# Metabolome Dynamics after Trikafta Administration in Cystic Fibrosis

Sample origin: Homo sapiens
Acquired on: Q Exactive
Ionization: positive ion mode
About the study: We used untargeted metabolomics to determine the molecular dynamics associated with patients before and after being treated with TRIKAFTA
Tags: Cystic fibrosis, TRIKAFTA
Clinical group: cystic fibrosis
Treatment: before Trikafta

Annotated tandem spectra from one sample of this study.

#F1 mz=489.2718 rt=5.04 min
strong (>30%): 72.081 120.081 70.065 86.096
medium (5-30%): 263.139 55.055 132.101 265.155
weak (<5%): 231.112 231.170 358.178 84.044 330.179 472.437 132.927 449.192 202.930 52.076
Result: C25H37N4O6+; most likely C25H36N4O6 as [M+H]+. No structure assigned.
Fragment ions: 55.055 C4H7+; 70.065 C4H8N+; 72.081 C4H10N+; 84.044 C4H6NO+; 86.096 C5H12N+; 120.081 C8H10N+; 132.101 C6H14NO2+; 231.112 C13H15N2O2+; 231.170 C11H23N2O3+; 263.139 C14H19N2O3+; 265.155 C14H21N2O3+

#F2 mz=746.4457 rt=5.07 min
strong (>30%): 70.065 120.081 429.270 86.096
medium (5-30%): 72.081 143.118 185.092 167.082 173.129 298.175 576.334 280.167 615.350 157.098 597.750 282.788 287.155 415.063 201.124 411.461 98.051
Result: C37H60N7O9+; most likely C37H59N7O9 as [M+H]+. No structure assigned.
Fragment ions: 70.065 C4H8N+; 72.081 C4H10N+; 86.096 C5H12N+; 120.081 C8H10N+; 143.118 C7H15N2O+; 157.098 C7H13N2O2+; 167.082 C8H11N2O2+; 173.129 C8H17N2O2+; 185.092 C8H13N2O3+; 201.124 C9H17N2O3+; 287.155 C20H19N2+; 298.175 C14H24N3O4+; 429.270 C20H37N4O6+; 615.350 C31H47N6O7+

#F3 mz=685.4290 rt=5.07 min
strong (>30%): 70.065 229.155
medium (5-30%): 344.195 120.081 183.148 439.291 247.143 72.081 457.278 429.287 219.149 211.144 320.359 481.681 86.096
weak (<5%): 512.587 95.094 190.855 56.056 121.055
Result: C36H57N6O7+; most likely C36H56N6O7 as [M+H]+. No structure assigned. Class: Polypeptides.
Fragment ions: 70.065 C4H8N+; 72.081 C4H10N+; 86.096 C5H12N+; 120.081 C8H10N+; 183.148 C10H19N2O+; 211.144 C11H19N2O2+; 219.149 C13H19N2O+; 229.155 C11H21N2O3+; 247.143 C14H19N2O2+; 429.287 C24H37N4O3+; 439.291 C22H39N4O5+

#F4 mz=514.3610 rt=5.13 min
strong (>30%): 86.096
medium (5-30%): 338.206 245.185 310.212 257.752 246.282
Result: Unknown.

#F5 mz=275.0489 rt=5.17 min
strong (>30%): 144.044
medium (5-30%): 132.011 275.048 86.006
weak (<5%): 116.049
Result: C13H11N2O3S+; most likely C13H10N2O3S as [M+H]+. No structure assigned.
Ranked candidates for C13H10N2O3S [M+H]+: Indolokine A4, O=C(C1=NC(C(=O)O)CS1)c1c[nH]c2ccccc12, p=0.49; other, p=0.51
Fragment ions: 86.006 C3H4NS+; 132.011 C4H6NO2S+; 144.044 C9H6NO+; 275.048 precursor

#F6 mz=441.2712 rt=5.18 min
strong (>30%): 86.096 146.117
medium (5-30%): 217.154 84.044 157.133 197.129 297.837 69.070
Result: C21H37N4O6+; most likely C21H36N4O6 as [M+H]+. No structure assigned. Class: Polypeptides.
Ranked candidates for C21H36N4O6 [M+H]+: CCC(C)C(NC(=O)C1CCC(=O)N1)C(=O)NC(C)C(=O)NC(CC(C)C)C(=O)OC (in silico), p=0.13; CCC(C)C(NC(=O)C1CCC(=O)N1)C(=O)NC(C)C(=O)NC(C(=O)OC)C(C)CC (in silico), p=0.05; other, p=0.82
Fragment ions: 69.070 C5H9+; 84.044 C4H6NO+; 86.096 C5H12N+; 146.117 C7H16NO2+; 157.133 C8H17N2O+; 197.129 C10H17N2O2+; 217.154 C10H21N2O3+

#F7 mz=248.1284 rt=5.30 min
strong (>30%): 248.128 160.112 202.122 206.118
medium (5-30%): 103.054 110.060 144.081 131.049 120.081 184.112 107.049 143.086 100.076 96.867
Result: C14H18NO3+; most likely C14H17NO3 as [M+H]+. No structure assigned. Class: Carboxylic acids and derivatives.
Ranked candidates for C14H17NO3 [M+H]+: 2-(4-oxopent-2-en-2-ylamino)-3-phenylpropanoic acid, CC(=O)C=C(C)NC(Cc1ccccc1)C(=O)O, p=0.44; other, p=0.56
Fragment ions: 100.076 C5H10NO+; 103.054 C8H7+; 107.049 C7H7O+; 110.060 C6H8NO+; 120.081 C8H10N+; 131.049 C9H7O+; 143.086 C11H11+; 144.081 C10H10N+; 160.112 C11H14N+ (C3H4O3 lost); 184.112 C13H14N+ (CH2O2 + H2O lost); 202.122 C13H16NO+ (CH2O2 lost); 206.118 C12H16NO2+ (C2H2O lost); 248.128 precursor

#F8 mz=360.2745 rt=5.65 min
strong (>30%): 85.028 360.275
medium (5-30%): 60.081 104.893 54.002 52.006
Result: acylcarnitine; CAR 12:0;O; C19H37NO5; [M+H]+.
Fragment ions: 60.081 C3H10N+; 85.028 C4H5O2+; 360.275 precursor

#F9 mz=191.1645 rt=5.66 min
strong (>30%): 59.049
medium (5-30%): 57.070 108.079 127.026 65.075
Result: C10H23O3+; most likely C10H22O3 as [M+H]+. No structure assigned. Class: Organooxygen compounds.
Ranked candidates for C10H22O3 [M+H]+: 3-(3-butoxypropoxy)propan-1-ol, CCCCOCCCOCCCO (in silico), p=0.13; 3-[3-(2-methylpropoxy)propoxy]propan-1-ol, CC(C)COCCCOCCCO, p=0.04; 2-(3-butoxypropoxy)propan-2-ol, CCCCOCCCOC(C)(C)O, p=0.03; other, p=0.80
Fragment ions: 57.070 C4H9+; 59.049 C3H7O+

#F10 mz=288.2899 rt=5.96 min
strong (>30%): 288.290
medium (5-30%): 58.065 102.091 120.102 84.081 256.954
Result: Ion formula C17H38NO2+; adduct and structure open.
Ranked candidates for C17H38NO2 [M]+: 2,3-dihydroxypropyl-dodecyl-dimethylazanium, CCCCCCCCCCCC[N+](C)(C)CC(O)CO, p=0.18; other, p=0.82
Fragment ions: 58.065 C3H8N+; 84.081 C5H10N+; 102.091 C5H12NO+; 120.102 C5H14NO2+; 288.290 precursor

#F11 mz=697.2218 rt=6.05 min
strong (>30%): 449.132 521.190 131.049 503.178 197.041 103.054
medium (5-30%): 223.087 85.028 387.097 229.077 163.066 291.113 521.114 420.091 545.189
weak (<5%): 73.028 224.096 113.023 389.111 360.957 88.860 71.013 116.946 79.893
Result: C32H36F3N2O12+; most likely C32H35F3N2O12 as [M+H]+. No structure assigned. Class: Indoles and derivatives.
Ranked candidates for C32H35F3N2O12 [M+H]+: CC(C)(CO)c1cc2cc(NC(=O)C3(c4ccc5c(c4)OC(F)(F)O5)CC3)c(F)cc2n1CC(O)COC1OC(C(=O)O)C(O)C(O)C1O (in silico), p=0.07; CC(C)(COC1OC(C(=O)O)C(O)C(O)C1O)c1cc2cc(NC(=O)C3(c4ccc5c(c4)OC(F)(F)O5)CC3)c(F)cc2n1CC(O)CO (in silico), p=0.07; other, p=0.86
Fragment ions: 73.028 C3H5O2+; 85.028 C4H5O2+; 103.054 C8H7+; 131.049 C9H7O+; 163.066 C9H8FN2+; 449.132 C22H20F3N2O5+; 521.190 C26H28F3N2O6+

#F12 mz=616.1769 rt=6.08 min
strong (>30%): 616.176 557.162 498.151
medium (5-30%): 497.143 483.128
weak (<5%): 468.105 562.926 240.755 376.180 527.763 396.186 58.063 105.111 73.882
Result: Unassigned.

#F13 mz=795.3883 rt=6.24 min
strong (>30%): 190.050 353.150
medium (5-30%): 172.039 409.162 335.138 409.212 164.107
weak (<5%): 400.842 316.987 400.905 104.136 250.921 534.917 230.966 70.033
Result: No annotation.

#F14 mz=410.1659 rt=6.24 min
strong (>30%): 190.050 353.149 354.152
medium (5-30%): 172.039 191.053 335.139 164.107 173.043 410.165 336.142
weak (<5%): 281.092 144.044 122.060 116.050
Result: Unassigned.

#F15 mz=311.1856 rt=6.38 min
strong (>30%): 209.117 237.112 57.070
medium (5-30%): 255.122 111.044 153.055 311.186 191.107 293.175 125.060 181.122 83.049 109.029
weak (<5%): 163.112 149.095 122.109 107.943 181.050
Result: Ion formula C17H27O5+; adduct and structure open.
Fragment ions: 57.070 C4H9+; 83.049 C5H7O+; 109.029 C6H5O2+; 111.044 C6H7O2+; 125.060 C7H9O2+; 153.055 C8H9O3+; 163.112 C11H15O+; 181.122 C11H17O2+; 191.107 C12H15O2+; 209.117 C12H17O3+; 237.112 C13H17O4+ (C4H10O lost); 255.122 C13H19O5+ (C4H8 lost); 293.175 C17H25O4+ (H2O lost); 311.186 precursor

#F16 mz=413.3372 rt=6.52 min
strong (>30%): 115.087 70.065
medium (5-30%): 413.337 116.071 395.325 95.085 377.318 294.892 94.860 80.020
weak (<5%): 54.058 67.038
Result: C23H45N2O4+; most likely C23H44N2O4 as [M+H]+. No structure assigned. Class: Carboxylic acids and derivatives.
Fragment ions: 70.065 C4H8N+; 95.085 C7H11+; 115.087 C5H11N2O+; 116.071 C5H10NO2+; 377.318 C23H41N2O2+ (2 H2O lost); 395.325 C23H43N2O3+ (H2O lost); 413.337 precursor

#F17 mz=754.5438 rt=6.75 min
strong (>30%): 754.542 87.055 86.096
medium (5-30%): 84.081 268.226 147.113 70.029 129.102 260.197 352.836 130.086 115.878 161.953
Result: Ion formula C38H72N7O8+; adduct and structure open.
Fragment ions: 70.029 C3H4NO+; 84.081 C5H10N+; 86.096 C5H12N+; 87.055 C3H7N2O+; 129.102 C6H13N2O+; 130.086 C6H12NO2+; 147.113 C6H15N2O2+; 260.197 C12H26N3O3+; 268.226 C16H30NO2+; 754.542 precursor

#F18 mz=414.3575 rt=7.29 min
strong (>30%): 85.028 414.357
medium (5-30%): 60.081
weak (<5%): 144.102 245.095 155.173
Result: Ion formula C24H48NO4+; adduct and structure open. Class: Fatty Acyls.
Fragment ions: 60.081 C3H10N+; 85.028 C4H5O2+; 414.357 precursor
